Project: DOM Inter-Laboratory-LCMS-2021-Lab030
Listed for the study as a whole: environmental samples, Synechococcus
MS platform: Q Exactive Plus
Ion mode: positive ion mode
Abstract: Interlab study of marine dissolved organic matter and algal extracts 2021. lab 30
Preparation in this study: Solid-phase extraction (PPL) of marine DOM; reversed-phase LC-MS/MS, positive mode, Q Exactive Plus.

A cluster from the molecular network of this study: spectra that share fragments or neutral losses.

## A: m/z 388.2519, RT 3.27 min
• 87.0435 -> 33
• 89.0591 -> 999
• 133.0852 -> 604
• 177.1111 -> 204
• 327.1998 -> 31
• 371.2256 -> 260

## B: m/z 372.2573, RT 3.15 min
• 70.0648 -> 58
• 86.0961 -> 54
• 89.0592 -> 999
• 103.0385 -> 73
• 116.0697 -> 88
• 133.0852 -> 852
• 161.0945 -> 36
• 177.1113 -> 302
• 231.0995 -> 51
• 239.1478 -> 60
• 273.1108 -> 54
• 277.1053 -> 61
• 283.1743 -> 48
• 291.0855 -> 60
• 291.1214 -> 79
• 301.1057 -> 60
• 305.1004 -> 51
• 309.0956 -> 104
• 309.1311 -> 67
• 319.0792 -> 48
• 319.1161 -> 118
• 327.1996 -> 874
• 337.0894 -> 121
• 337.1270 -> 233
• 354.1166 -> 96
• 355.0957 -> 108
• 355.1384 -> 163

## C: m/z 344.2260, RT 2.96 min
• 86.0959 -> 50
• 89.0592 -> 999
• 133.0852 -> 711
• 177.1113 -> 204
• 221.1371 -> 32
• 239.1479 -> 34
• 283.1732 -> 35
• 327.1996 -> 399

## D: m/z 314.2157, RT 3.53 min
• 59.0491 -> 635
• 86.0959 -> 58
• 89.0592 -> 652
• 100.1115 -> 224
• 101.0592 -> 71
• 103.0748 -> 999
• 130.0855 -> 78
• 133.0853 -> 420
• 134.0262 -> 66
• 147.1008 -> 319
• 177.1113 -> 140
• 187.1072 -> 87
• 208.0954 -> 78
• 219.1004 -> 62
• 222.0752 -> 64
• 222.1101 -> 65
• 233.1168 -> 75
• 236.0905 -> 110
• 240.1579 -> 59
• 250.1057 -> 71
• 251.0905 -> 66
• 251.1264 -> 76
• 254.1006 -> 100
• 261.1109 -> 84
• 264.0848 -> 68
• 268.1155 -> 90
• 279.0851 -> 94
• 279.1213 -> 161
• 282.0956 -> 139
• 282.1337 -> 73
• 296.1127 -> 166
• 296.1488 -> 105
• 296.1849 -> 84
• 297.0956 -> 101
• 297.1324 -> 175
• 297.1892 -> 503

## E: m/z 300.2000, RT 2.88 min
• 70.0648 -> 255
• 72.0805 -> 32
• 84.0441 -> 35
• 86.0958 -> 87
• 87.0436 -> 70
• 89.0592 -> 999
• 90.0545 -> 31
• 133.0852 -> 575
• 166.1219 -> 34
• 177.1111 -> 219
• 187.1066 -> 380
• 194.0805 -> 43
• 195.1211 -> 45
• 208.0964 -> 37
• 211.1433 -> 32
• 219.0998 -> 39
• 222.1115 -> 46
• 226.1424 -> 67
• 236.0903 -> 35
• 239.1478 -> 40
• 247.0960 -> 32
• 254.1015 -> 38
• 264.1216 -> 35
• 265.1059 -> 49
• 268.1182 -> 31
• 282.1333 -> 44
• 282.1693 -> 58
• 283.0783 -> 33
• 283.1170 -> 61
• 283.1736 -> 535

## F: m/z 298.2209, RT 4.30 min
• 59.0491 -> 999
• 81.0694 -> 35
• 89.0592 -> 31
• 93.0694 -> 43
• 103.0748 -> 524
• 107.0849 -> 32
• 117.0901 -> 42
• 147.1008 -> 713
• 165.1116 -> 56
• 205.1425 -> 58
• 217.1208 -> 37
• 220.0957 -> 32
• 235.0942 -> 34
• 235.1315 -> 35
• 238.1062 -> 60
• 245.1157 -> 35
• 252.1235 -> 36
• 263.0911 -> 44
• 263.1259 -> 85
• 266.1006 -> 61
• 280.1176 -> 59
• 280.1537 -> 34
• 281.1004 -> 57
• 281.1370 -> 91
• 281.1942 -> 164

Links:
A vs C: delta m/z 44.0258, +C2H4O
A vs E: delta m/z 88.0518, +C4H8O2
B vs C: delta m/z 28.0312, +C2H4
D vs E: delta m/z 14.0157, +CH2
D vs F: delta m/z 15.9947, +O

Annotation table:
A: [M+NH4]+ of C16H34O9: Octaethylene glycol, OCCOCCOCCOCCOCCOCCOCCOCCO. Likely class: Organooxygen compounds.
C: [M+NH4]+ of C14H30O8: heptaethylene glycol, OCCOCCOCCOCCOCCOCCOCCO.
E: Ion formula C12H30NO7+; adduct and structure open. Likely class: Organooxygen compounds.
B: C16H38NO8+; most likely C16H34O8 as [M+NH4]+. No structure assigned.
D: Ion formula C13H32NO7+; adduct and structure open.
F: C13H32NO6+; most likely C13H28O6 as [M+NH4]+. No structure assigned. Likely class: Organooxygen compounds.
